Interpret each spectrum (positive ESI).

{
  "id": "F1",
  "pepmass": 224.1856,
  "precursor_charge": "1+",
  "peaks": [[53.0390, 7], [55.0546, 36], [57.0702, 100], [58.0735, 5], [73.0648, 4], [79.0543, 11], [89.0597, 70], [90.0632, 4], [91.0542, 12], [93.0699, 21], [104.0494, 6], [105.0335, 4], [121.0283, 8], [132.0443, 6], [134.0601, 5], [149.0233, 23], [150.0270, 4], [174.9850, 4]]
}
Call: [M+NH4]+ of C10H22O4: Triethylene glycol monobutyl ether, CCCCOCCOCCOCCO. Likely class: Organooxygen compounds. Eluted at 16.9 min.
Candidates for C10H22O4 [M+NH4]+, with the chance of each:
  Triethylene glycol monobutyl ether, CCCCOCCOCCOCCO (97%)
  none of these (3%)
Fragment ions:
  m/z 53.0390 C4H5+ (loss of C6H21NO4)
  m/z 55.0546 C4H7+ (loss of C6H19NO4)
  m/z 57.0702 C4H9+ (loss of C6H17NO4)
  m/z 79.0543 C6H7+ (loss of C4H19NO4)
  m/z 89.0597 C4H9O2+ (loss of C6H17NO2)
  m/z 91.0542 C7H7+ (loss of C3H19NO4)
  m/z 93.0699 C7H9+ (loss of C3H17NO4)

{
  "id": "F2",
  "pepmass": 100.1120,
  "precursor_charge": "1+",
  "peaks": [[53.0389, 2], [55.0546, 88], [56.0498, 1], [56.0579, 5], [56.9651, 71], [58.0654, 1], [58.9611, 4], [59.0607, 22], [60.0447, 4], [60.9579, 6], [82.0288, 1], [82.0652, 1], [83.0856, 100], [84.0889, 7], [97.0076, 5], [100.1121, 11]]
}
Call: Composition C6H14N+; not identified further. Likely class: Organonitrogen compounds. Eluted at 17.2 min.
Fragment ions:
  m/z 55.0546 C4H7+ (loss of C2H7N)
  m/z 83.0856 C6H11+ (loss of NH3)
  m/z 100.1121 C6H14N+ (precursor)

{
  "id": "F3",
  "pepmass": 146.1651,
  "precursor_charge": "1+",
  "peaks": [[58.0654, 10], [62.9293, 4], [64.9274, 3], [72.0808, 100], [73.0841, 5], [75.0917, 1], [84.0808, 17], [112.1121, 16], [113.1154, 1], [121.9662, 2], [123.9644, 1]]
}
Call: Level 2: spermidine | C7H19N3 | [M+H]+ | NCCCCNCCCN. (Organic nitrogen compounds / Organonitrogen compounds). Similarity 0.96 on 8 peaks. Eluted at 17.1 min.
Fragment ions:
  m/z 58.0654 C3H8N+ (loss of C4H12N2)
  m/z 72.0808 C4H10N+ (loss of C3H10N2)
  m/z 75.0917 C3H11N2+ (loss of C4H9N)

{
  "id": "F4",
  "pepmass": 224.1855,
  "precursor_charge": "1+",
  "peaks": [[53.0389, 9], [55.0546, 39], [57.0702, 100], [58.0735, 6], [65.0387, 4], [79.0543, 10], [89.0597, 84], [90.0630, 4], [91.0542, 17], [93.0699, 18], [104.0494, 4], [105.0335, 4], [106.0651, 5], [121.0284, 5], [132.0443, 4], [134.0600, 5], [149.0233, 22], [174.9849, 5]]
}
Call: [M+NH4]+ of C10H22O4: Triethylene glycol monobutyl ether, CCCCOCCOCCOCCO. Eluted at 17.3 min.
Candidates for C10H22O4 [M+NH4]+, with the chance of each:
  Triethylene glycol monobutyl ether, CCCCOCCOCCOCCO (97%)
  none of these (3%)
Fragment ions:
  m/z 53.0389 C4H5+ (loss of C6H21NO4)
  m/z 55.0546 C4H7+ (loss of C6H19NO4)
  m/z 57.0702 C4H9+ (loss of C6H17NO4)
  m/z 79.0543 C6H7+ (loss of C4H19NO4)
  m/z 89.0597 C4H9O2+ (loss of C6H17NO2)
  m/z 91.0542 C7H7+ (loss of C3H19NO4)
  m/z 93.0699 C7H9+ (loss of C3H17NO4)

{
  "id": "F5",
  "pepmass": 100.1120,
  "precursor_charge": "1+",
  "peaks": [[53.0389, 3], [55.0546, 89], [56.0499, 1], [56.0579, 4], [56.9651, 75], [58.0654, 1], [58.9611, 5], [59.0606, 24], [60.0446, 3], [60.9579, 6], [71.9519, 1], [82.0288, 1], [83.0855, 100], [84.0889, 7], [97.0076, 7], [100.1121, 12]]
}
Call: Composition C6H14N+; not identified further. Likely class: Organonitrogen compounds. Eluted at 16.8 min.
Fragment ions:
  m/z 55.0546 C4H7+ (loss of C2H7N)
  m/z 83.0855 C6H11+ (loss of NH3)
  m/z 100.1121 C6H14N+ (precursor)

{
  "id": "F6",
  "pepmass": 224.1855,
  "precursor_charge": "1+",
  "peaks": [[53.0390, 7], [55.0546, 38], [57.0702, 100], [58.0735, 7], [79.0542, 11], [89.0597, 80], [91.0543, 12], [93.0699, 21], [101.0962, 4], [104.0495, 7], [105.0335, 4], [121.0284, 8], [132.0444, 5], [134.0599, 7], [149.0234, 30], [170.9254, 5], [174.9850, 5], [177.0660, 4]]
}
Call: [M+NH4]+ of C10H22O4: Triethylene glycol monobutyl ether, CCCCOCCOCCOCCO. Likely class: Organooxygen compounds. Eluted at 16.7 min.
Candidates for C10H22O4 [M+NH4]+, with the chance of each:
  Triethylene glycol monobutyl ether, CCCCOCCOCCOCCO (97%)
  none of these (3%)
Fragment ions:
  m/z 53.0390 C4H5+ (loss of C6H21NO4)
  m/z 55.0546 C4H7+ (loss of C6H19NO4)
  m/z 57.0702 C4H9+ (loss of C6H17NO4)
  m/z 79.0542 C6H7+ (loss of C4H19NO4)
  m/z 89.0597 C4H9O2+ (loss of C6H17NO2)
  m/z 91.0543 C7H7+ (loss of C3H19NO4)
  m/z 93.0699 C7H9+ (loss of C3H17NO4)

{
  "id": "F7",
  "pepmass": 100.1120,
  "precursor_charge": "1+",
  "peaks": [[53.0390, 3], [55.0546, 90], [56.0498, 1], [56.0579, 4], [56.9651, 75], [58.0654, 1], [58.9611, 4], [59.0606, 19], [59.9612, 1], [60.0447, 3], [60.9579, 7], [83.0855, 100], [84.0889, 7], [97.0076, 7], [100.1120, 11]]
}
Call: Composition C6H14N+; not identified further. Likely class: Organonitrogen compounds. Eluted at 17.4 min.
Fragment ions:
  m/z 55.0546 C4H7+ (loss of C2H7N)
  m/z 83.0855 C6H11+ (loss of NH3)
  m/z 100.1120 C6H14N+ (precursor)

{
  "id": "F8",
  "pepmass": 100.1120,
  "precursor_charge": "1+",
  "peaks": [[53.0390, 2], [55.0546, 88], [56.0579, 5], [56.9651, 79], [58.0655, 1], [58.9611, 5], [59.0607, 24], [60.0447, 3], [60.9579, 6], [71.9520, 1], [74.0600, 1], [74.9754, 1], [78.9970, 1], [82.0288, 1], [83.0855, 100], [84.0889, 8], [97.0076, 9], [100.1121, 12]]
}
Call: Composition C6H14N+; not identified further. Eluted at 17.0 min.
Fragment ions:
  m/z 55.0546 C4H7+ (loss of C2H7N)
  m/z 83.0855 C6H11+ (loss of NH3)
  m/z 100.1121 C6H14N+ (precursor)

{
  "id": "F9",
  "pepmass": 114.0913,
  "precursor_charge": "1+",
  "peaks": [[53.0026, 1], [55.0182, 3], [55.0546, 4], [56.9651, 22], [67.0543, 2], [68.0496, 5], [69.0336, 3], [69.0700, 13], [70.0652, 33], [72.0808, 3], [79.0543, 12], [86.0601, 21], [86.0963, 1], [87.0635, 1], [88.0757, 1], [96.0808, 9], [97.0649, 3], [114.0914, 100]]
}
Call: Composition C6H12NO+; not identified further. Eluted at 17.1 min.
Candidates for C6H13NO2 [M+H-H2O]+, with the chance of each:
  Aminocaproic acid, NCCCCCC(=O)O (12%)
  5-amino-3-methylpentanoic acid, CC(CCN)CC(=O)O (3%)
  none of these (85%)
Fragment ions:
  m/z 55.0182 C3H3O+ (loss of C3H9N)
  m/z 55.0546 C4H7+ (loss of C2H5NO)
  m/z 67.0543 C5H7+ (loss of CH5NO)
  m/z 68.0496 C4H6N+ (loss of C2H6O)
  m/z 69.0336 C4H5O+ (loss of C2H7N)
  m/z 69.0700 C5H9+ (loss of CH3NO)
  m/z 70.0652 C4H8N+ (loss of C2H4O)
  m/z 72.0808 C4H10N+ (loss of C2H2O)
  m/z 79.0543 C6H7+ (loss of H2O + NH3)
  m/z 86.0601 C4H8NO+ (loss of C2H4)
  m/z 88.0757 C4H10NO+ (loss of C2H2)
  m/z 96.0808 C6H10N+ (loss of H2O)
  m/z 97.0649 C6H9O+ (loss of NH3)
  m/z 114.0914 C6H12NO+ (precursor)

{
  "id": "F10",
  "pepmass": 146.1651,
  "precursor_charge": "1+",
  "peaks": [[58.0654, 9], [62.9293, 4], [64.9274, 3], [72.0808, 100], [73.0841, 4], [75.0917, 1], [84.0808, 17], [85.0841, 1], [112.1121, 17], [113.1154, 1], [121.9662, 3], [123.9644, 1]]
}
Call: [M+H]+, C7H19N3, NCCCCNCCCN, spermidine [level 2]. Compound class: Organonitrogen compounds. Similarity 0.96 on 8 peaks. Eluted at 16.7 min.
Fragment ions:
  m/z 58.0654 C3H8N+ (loss of C4H12N2)
  m/z 72.0808 C4H10N+ (loss of C3H10N2)
  m/z 75.0917 C3H11N2+ (loss of C4H9N)

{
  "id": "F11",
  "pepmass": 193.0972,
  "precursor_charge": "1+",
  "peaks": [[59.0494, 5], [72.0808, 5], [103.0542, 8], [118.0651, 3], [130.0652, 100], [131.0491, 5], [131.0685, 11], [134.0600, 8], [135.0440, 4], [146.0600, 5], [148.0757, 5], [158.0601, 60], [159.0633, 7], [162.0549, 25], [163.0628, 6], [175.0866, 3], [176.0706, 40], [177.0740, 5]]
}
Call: Composition C10H13N2O2+; not identified further. Likely class: Indoles and derivatives. Eluted at 16.9 min.
Fragment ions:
  m/z 59.0494 C3H7O+ (loss of C7H6N2O)
  m/z 72.0808 C4H10N+ (loss of C6H3NO2)
  m/z 103.0542 C8H7+ (loss of C2H6N2O2)
  m/z 130.0652 C9H8N+ (loss of CH5NO2)
  m/z 131.0491 C9H7O+ (loss of CH6N2O)
  m/z 134.0600 C8H8NO+ (loss of C2H5NO)
  m/z 146.0600 C9H8NO+ (loss of CH5NO)
  m/z 148.0757 C9H10NO+ (loss of CH3NO)
  m/z 158.0601 C10H8NO+ (loss of H2O + NH3)
  m/z 162.0549 C9H8NO2+ (loss of CH5N)
  m/z 176.0706 C10H10NO2+ (loss of NH3)

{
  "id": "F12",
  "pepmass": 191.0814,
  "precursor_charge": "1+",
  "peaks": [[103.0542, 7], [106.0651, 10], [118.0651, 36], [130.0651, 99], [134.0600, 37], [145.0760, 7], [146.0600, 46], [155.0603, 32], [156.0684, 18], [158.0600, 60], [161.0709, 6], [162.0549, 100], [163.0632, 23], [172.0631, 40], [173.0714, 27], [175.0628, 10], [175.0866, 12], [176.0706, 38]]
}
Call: Composition C10H11N2O2+; not identified further. Eluted at 16.8 min.
Fragment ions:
  m/z 103.0542 C8H7+ (loss of C2H4N2O2)
  m/z 106.0651 C7H8N+ (loss of C3H3NO2)
  m/z 118.0651 C8H8N+ (loss of C2H3NO2)
  m/z 130.0651 C9H8N+ (loss of CH3NO2)
  m/z 134.0600 C8H8NO+ (loss of C2H3NO)
  m/z 145.0760 C9H9N2+ (loss of CH2O2)
  m/z 146.0600 C9H8NO+ (loss of CH3NO)
  m/z 155.0603 C10H7N2+ (loss of 2 H2O)
  m/z 156.0684 C10H8N2+•
  m/z 161.0709 C9H9N2O+ (loss of CH2O)
  m/z 162.0549 C9H8NO2+ (loss of CH3N)
  m/z 163.0632 C9H9NO2+•
  m/z 172.0631 C10H8N2O+•
  m/z 173.0714 C10H9N2O+ (loss of H2O)

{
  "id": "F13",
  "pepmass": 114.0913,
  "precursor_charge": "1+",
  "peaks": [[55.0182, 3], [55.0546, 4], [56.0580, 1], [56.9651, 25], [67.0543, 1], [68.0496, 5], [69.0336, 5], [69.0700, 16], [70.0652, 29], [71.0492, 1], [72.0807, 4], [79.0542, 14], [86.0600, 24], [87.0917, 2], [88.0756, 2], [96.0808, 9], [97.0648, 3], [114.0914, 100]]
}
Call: Composition C6H12NO+; not identified further. Eluted at 17.3 min.
Candidates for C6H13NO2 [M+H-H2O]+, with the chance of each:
  Aminocaproic acid, NCCCCCC(=O)O (12%)
  5-amino-3-methylpentanoic acid, CC(CCN)CC(=O)O (3%)
  none of these (85%)
Fragment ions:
  m/z 55.0182 C3H3O+ (loss of C3H9N)
  m/z 55.0546 C4H7+ (loss of C2H5NO)
  m/z 67.0543 C5H7+ (loss of CH5NO)
  m/z 68.0496 C4H6N+ (loss of C2H6O)
  m/z 69.0336 C4H5O+ (loss of C2H7N)
  m/z 69.0700 C5H9+ (loss of CH3NO)
  m/z 70.0652 C4H8N+ (loss of C2H4O)
  m/z 72.0807 C4H10N+ (loss of C2H2O)
  m/z 79.0542 C6H7+ (loss of H2O + NH3)
  m/z 86.0600 C4H8NO+ (loss of C2H4)
  m/z 88.0756 C4H10NO+ (loss of C2H2)
  m/z 96.0808 C6H10N+ (loss of H2O)
  m/z 97.0648 C6H9O+ (loss of NH3)
  m/z 114.0914 C6H12NO+ (precursor)

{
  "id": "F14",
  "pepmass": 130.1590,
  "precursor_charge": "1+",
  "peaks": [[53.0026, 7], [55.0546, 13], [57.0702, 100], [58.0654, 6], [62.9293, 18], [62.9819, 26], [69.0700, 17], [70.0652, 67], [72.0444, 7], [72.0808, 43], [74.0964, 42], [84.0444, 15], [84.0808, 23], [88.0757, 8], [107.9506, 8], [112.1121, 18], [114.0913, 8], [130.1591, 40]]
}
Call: Composition C8H20N+; not identified further. Eluted at 17.2 min.
Fragment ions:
  m/z 55.0546 C4H7+ (loss of C4H13N)
  m/z 57.0702 C4H9+ (loss of C4H11N)
  m/z 58.0654 C3H8N+ (loss of C5H12)
  m/z 69.0700 C5H9+ (loss of C3H11N)
  m/z 72.0808 C4H10N+ (loss of C4H10)
  m/z 74.0964 C4H12N+ (loss of C4H8)
  m/z 130.1591 C8H20N+ (precursor)

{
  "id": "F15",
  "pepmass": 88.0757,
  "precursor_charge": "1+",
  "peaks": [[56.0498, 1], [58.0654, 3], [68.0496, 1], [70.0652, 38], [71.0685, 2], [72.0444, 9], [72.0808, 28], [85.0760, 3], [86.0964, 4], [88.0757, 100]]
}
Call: Composition C4H10NO+; not identified further. Possibly formed in the source. Eluted at 16.9 min.
Fragment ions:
  m/z 58.0654 C3H8N+ (loss of CH2O)
  m/z 70.0652 C4H8N+ (loss of H2O)
  m/z 72.0444 C3H6NO+ (loss of CH4)
  m/z 88.0757 C4H10NO+ (precursor)

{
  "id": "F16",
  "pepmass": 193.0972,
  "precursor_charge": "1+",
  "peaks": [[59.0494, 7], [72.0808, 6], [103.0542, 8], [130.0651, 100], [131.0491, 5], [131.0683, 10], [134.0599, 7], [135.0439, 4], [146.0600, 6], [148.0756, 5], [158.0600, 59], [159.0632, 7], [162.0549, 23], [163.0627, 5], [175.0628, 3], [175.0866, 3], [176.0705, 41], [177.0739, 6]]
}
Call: Composition C10H13N2O2+; not identified further. Likely class: Indoles and derivatives. Eluted at 17.2 min.
Fragment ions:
  m/z 59.0494 C3H7O+ (loss of C7H6N2O)
  m/z 72.0808 C4H10N+ (loss of C6H3NO2)
  m/z 103.0542 C8H7+ (loss of C2H6N2O2)
  m/z 130.0651 C9H8N+ (loss of CH5NO2)
  m/z 131.0491 C9H7O+ (loss of CH6N2O)
  m/z 134.0599 C8H8NO+ (loss of C2H5NO)
  m/z 146.0600 C9H8NO+ (loss of CH5NO)
  m/z 148.0756 C9H10NO+ (loss of CH3NO)
  m/z 158.0600 C10H8NO+ (loss of H2O + NH3)
  m/z 162.0549 C9H8NO2+ (loss of CH5N)
  m/z 176.0705 C10H10NO2+ (loss of NH3)

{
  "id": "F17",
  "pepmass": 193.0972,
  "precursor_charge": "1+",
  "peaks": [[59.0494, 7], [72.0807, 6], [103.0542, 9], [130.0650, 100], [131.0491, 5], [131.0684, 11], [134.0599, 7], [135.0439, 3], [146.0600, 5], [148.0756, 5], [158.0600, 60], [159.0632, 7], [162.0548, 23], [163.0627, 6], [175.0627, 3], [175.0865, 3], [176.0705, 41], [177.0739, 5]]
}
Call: Composition C10H13N2O2+; not identified further. Eluted at 17.1 min.
Fragment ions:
  m/z 59.0494 C3H7O+ (loss of C7H6N2O)
  m/z 72.0807 C4H10N+ (loss of C6H3NO2)
  m/z 103.0542 C8H7+ (loss of C2H6N2O2)
  m/z 130.0650 C9H8N+ (loss of CH5NO2)
  m/z 131.0491 C9H7O+ (loss of CH6N2O)
  m/z 134.0599 C8H8NO+ (loss of C2H5NO)
  m/z 146.0600 C9H8NO+ (loss of CH5NO)
  m/z 148.0756 C9H10NO+ (loss of CH3NO)
  m/z 158.0600 C10H8NO+ (loss of H2O + NH3)
  m/z 162.0548 C9H8NO2+ (loss of CH5N)
  m/z 176.0705 C10H10NO2+ (loss of NH3)

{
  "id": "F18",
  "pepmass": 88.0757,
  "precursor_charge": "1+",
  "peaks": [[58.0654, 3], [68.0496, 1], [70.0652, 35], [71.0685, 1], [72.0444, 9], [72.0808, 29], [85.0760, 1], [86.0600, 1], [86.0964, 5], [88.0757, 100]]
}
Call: Composition C4H10NO+; not identified further. Possibly formed in the source. Eluted at 17.0 min.
Fragment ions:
  m/z 58.0654 C3H8N+ (loss of CH2O)
  m/z 70.0652 C4H8N+ (loss of H2O)
  m/z 72.0444 C3H6NO+ (loss of CH4)
  m/z 88.0757 C4H10NO+ (precursor)

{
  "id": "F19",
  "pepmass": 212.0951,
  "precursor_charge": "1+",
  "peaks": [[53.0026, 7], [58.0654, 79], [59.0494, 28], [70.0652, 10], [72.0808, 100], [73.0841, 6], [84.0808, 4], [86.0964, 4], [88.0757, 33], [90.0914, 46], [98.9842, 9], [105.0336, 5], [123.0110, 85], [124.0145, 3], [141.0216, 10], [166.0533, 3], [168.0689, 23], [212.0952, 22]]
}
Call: Composition C7H18NO4S+; not identified further. Eluted at 16.9 min.
Candidates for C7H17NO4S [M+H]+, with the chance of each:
  C[N+](C)(CCO)CCCS(=O)(=O)[O-] (30%)
  none of these (70%)
Fragment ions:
  m/z 53.0026 C3HO+ (loss of C4H17NO3S)
  m/z 58.0654 C3H8N+ (loss of C4H10O4S)
  m/z 59.0494 C3H7O+ (loss of C4H11NO3S)
  m/z 70.0652 C4H8N+ (loss of C3H10O4S)
  m/z 72.0808 C4H10N+ (loss of C3H8O4S)
  m/z 86.0964 C5H12N+ (loss of C2H6O4S)
  m/z 88.0757 C4H10NO+ (loss of C3H8O3S)
  m/z 90.0914 C4H12NO+ (loss of C3H6O3S)
  m/z 105.0336 C7H5O+ (loss of H13NO3S)
  m/z 123.0110 C3H7O3S+ (loss of C4H11NO)
  m/z 141.0216 C3H9O4S+ (loss of C4H9N)
  m/z 168.0689 C5H14NO3S+ (loss of C2H4O)
  m/z 212.0952 C7H18NO4S+ (precursor)

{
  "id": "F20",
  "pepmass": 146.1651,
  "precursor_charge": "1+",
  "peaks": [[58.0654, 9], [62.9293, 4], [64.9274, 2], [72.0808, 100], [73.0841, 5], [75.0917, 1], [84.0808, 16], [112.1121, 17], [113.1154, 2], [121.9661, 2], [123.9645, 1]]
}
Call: spermidine, C7H19N3, [M+H]+, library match (level 2). SMILES NCCCCNCCCN. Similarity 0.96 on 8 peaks. Eluted at 17.3 min.
Fragment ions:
  m/z 58.0654 C3H8N+ (loss of C4H12N2)
  m/z 72.0808 C4H10N+ (loss of C3H10N2)
  m/z 75.0917 C3H11N2+ (loss of C4H9N)

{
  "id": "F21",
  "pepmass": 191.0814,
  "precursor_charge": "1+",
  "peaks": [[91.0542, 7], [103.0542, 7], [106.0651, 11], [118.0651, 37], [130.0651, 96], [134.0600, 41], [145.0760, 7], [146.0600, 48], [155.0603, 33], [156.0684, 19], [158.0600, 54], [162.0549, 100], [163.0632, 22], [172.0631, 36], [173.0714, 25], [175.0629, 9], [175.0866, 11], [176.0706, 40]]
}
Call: Composition C10H11N2O2+; not identified further. Eluted at 17.0 min.
Fragment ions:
  m/z 91.0542 C7H7+ (loss of C3H4N2O2)
  m/z 103.0542 C8H7+ (loss of C2H4N2O2)
  m/z 106.0651 C7H8N+ (loss of C3H3NO2)
  m/z 118.0651 C8H8N+ (loss of C2H3NO2)
  m/z 130.0651 C9H8N+ (loss of CH3NO2)
  m/z 134.0600 C8H8NO+ (loss of C2H3NO)
  m/z 145.0760 C9H9N2+ (loss of CH2O2)
  m/z 146.0600 C9H8NO+ (loss of CH3NO)
  m/z 155.0603 C10H7N2+ (loss of 2 H2O)
  m/z 156.0684 C10H8N2+•
  m/z 162.0549 C9H8NO2+ (loss of CH3N)
  m/z 163.0632 C9H9NO2+•
  m/z 172.0631 C10H8N2O+•
  m/z 173.0714 C10H9N2O+ (loss of H2O)

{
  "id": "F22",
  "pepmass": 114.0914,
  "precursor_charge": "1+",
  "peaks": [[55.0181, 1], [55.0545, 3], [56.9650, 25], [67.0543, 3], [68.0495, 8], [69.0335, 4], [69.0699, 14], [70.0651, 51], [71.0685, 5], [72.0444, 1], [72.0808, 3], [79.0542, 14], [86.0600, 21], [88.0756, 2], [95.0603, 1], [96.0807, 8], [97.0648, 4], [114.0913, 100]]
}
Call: Composition C6H12NO+; not identified further. Eluted at 16.9 min.
Candidates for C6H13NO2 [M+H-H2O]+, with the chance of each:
  Aminocaproic acid, NCCCCCC(=O)O (12%)
  5-amino-3-methylpentanoic acid, CC(CCN)CC(=O)O (3%)
  none of these (85%)
Fragment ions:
  m/z 55.0545 C4H7+ (loss of C2H5NO)
  m/z 67.0543 C5H7+ (loss of CH5NO)
  m/z 68.0495 C4H6N+ (loss of C2H6O)
  m/z 69.0335 C4H5O+ (loss of C2H7N)
  m/z 69.0699 C5H9+ (loss of CH3NO)
  m/z 70.0651 C4H8N+ (loss of C2H4O)
  m/z 72.0808 C4H10N+ (loss of C2H2O)
  m/z 79.0542 C6H7+ (loss of H2O + NH3)
  m/z 86.0600 C4H8NO+ (loss of C2H4)
  m/z 88.0756 C4H10NO+ (loss of C2H2)
  m/z 96.0807 C6H10N+ (loss of H2O)
  m/z 97.0648 C6H9O+ (loss of NH3)
  m/z 114.0913 C6H12NO+ (precursor)

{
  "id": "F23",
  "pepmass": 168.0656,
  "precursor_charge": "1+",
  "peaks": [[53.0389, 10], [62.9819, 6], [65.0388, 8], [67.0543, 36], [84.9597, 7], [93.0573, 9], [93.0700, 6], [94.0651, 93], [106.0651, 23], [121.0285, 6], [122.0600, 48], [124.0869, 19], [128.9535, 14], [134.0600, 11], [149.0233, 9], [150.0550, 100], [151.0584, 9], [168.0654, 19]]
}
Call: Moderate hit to Pyridoxal, Cc1ncc(CO)c(C=O)c1O; C8H9NO3 as [M+H]+. The formula is firmer than the structure. Belongs to Pyridines and derivatives. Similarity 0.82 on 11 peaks. Eluted at 16.8 min.
Fragment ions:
  m/z 65.0388 C5H5+ (loss of C3H5NO3)
  m/z 67.0543 C5H7+ (loss of C3H3NO3)
  m/z 94.0651 C6H8N+ (loss of C2H2O3)
  m/z 106.0651 C7H8N+ (loss of CH2O3)
  m/z 122.0600 C7H8NO+ (loss of CH2O2)
  m/z 150.0550 C8H8NO2+ (loss of H2O)
  m/z 168.0654 C8H10NO3+ (precursor)

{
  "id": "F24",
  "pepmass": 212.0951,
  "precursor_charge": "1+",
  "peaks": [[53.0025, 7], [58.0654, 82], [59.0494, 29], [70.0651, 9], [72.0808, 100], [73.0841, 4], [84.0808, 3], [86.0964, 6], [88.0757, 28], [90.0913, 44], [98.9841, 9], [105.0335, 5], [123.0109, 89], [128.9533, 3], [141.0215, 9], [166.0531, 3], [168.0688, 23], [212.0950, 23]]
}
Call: Composition C7H18NO4S+; not identified further. Eluted at 17.2 min.
Candidates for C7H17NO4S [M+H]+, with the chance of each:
  C[N+](C)(CCO)CCCS(=O)(=O)[O-] (30%)
  none of these (70%)
Fragment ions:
  m/z 53.0025 C3HO+ (loss of C4H17NO3S)
  m/z 58.0654 C3H8N+ (loss of C4H10O4S)
  m/z 59.0494 C3H7O+ (loss of C4H11NO3S)
  m/z 70.0651 C4H8N+ (loss of C3H10O4S)
  m/z 72.0808 C4H10N+ (loss of C3H8O4S)
  m/z 86.0964 C5H12N+ (loss of C2H6O4S)
  m/z 88.0757 C4H10NO+ (loss of C3H8O3S)
  m/z 90.0913 C4H12NO+ (loss of C3H6O3S)
  m/z 105.0335 C7H5O+ (loss of H13NO3S)
  m/z 123.0109 C3H7O3S+ (loss of C4H11NO)
  m/z 141.0215 C3H9O4S+ (loss of C4H9N)
  m/z 168.0688 C5H14NO3S+ (loss of C2H4O)
  m/z 212.0950 C7H18NO4S+ (precursor)

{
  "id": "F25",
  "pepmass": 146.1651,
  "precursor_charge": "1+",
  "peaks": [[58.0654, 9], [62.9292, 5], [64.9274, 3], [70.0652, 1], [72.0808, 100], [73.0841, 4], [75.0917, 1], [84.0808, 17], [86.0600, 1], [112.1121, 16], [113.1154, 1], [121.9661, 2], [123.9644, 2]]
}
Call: Level 2: spermidine | C7H19N3 | [M+H]+ | C(CN)CNCCCCN. (Organic nitrogen compounds / Organonitrogen compounds). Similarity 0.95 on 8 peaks. Eluted at 16.9 min.
Fragment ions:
  m/z 58.0654 C3H8N+ (loss of C4H12N2)
  m/z 72.0808 C4H10N+ (loss of C3H10N2)
  m/z 75.0917 C3H11N2+ (loss of C4H9N)

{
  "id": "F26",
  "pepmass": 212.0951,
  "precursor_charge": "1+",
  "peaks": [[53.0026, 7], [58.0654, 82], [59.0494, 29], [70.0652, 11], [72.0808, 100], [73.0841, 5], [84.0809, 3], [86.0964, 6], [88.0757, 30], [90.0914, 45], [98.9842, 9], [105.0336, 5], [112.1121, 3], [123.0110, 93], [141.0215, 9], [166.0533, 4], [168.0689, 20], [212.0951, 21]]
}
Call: Composition C7H18NO4S+; not identified further. Eluted at 17.1 min.
Candidates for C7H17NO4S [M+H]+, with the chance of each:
  C[N+](C)(CCO)CCCS(=O)(=O)[O-] (30%)
  none of these (70%)
Fragment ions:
  m/z 53.0026 C3HO+ (loss of C4H17NO3S)
  m/z 58.0654 C3H8N+ (loss of C4H10O4S)
  m/z 59.0494 C3H7O+ (loss of C4H11NO3S)
  m/z 70.0652 C4H8N+ (loss of C3H10O4S)
  m/z 72.0808 C4H10N+ (loss of C3H8O4S)
  m/z 86.0964 C5H12N+ (loss of C2H6O4S)
  m/z 88.0757 C4H10NO+ (loss of C3H8O3S)
  m/z 90.0914 C4H12NO+ (loss of C3H6O3S)
  m/z 105.0336 C7H5O+ (loss of H13NO3S)
  m/z 123.0110 C3H7O3S+ (loss of C4H11NO)
  m/z 141.0215 C3H9O4S+ (loss of C4H9N)
  m/z 168.0689 C5H14NO3S+ (loss of C2H4O)
  m/z 212.0951 C7H18NO4S+ (precursor)

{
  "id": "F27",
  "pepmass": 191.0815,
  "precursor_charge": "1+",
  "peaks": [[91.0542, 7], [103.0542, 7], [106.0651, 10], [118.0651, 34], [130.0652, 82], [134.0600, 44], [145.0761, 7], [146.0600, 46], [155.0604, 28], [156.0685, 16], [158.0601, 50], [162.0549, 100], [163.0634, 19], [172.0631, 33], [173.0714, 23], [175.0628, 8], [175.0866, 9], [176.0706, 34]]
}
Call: Composition C10H11N2O2+; not identified further. Eluted at 17.2 min.
Fragment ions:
  m/z 91.0542 C7H7+ (loss of C3H4N2O2)
  m/z 103.0542 C8H7+ (loss of C2H4N2O2)
  m/z 106.0651 C7H8N+ (loss of C3H3NO2)
  m/z 118.0651 C8H8N+ (loss of C2H3NO2)
  m/z 130.0652 C9H8N+ (loss of CH3NO2)
  m/z 134.0600 C8H8NO+ (loss of C2H3NO)
  m/z 145.0761 C9H9N2+ (loss of CH2O2)
  m/z 146.0600 C9H8NO+ (loss of CH3NO)
  m/z 155.0604 C10H7N2+ (loss of 2 H2O)
  m/z 156.0685 C10H8N2+•
  m/z 162.0549 C9H8NO2+ (loss of CH3N)
  m/z 163.0634 C9H9NO2+•
  m/z 172.0631 C10H8N2O+•
  m/z 173.0714 C10H9N2O+ (loss of H2O)

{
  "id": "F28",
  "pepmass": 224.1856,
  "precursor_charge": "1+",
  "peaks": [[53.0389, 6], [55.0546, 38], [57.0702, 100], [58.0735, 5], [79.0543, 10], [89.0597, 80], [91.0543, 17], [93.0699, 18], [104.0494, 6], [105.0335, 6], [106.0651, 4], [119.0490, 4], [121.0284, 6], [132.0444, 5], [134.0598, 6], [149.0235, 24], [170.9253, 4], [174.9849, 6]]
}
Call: [M+NH4]+ of C10H22O4: Triethylene glycol monobutyl ether, CCCCOCCOCCOCCO. Likely class: Organooxygen compounds. Eluted at 17.1 min.
Candidates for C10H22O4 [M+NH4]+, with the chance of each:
  Triethylene glycol monobutyl ether, CCCCOCCOCCOCCO (97%)
  none of these (3%)
Fragment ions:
  m/z 53.0389 C4H5+ (loss of C6H21NO4)
  m/z 55.0546 C4H7+ (loss of C6H19NO4)
  m/z 57.0702 C4H9+ (loss of C6H17NO4)
  m/z 79.0543 C6H7+ (loss of C4H19NO4)
  m/z 89.0597 C4H9O2+ (loss of C6H17NO2)
  m/z 91.0543 C7H7+ (loss of C3H19NO4)
  m/z 93.0699 C7H9+ (loss of C3H17NO4)

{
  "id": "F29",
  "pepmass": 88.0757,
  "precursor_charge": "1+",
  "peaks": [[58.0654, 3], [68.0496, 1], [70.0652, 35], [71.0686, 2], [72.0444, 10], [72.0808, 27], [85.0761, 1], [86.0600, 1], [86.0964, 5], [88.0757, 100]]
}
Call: Composition C4H10NO+; not identified further. Possibly formed in the source. Eluted at 17.2 min.
Fragment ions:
  m/z 58.0654 C3H8N+ (loss of CH2O)
  m/z 70.0652 C4H8N+ (loss of H2O)
  m/z 72.0444 C3H6NO+ (loss of CH4)
  m/z 88.0757 C4H10NO+ (precursor)

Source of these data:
Sample origin: Escherichia coli
Acquired on: Exactive (Thermo Scientific)
Study design: Untargeted LC-MS metabolomics of Escherichia coli treated with eight antibacterial compounds, with blinded analysis to infer modes of action. An untreated control was followed over 4 h to show metabolome drift over time.
Preparation in this study: Extraction with chloroform:methanol:water (1:3:1) for HILIC (ZIC-pHILIC) or 2:1 chloroform:methanol for lipids (C30 reverse phase); UltiMate 3000 RSLC coupled to Exactive Orbitrap.
Project: MetaboLights MTBLS464 - GNPS Untargeted Metabolomics To Ascertain Antibiotic Modes of Action
